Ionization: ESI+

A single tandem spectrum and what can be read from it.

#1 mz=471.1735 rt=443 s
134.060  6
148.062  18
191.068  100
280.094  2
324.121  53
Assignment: C20H23N8O6+; most likely C20H22N8O6 as [M+H]+. No structure assigned. Class: Carboxylic acids and derivatives. Estimated probability 0.99.
Structure candidates for C20H22N8O6 [M+H]+, most likely first: 7-Hydroxymethotrexat, CN(Cc1nc2c(N)nc(N)nc2[nH]c1=O)c1ccc(C(=O)NC(CCC(=O)O)C(=O)O)cc1 0.32 | other 0.68
Peaks: 134.060 C8H8NO+ | 148.062 C6H6N5+ | 191.068 C7H7N6O+ | 324.121 C15H14N7O2+
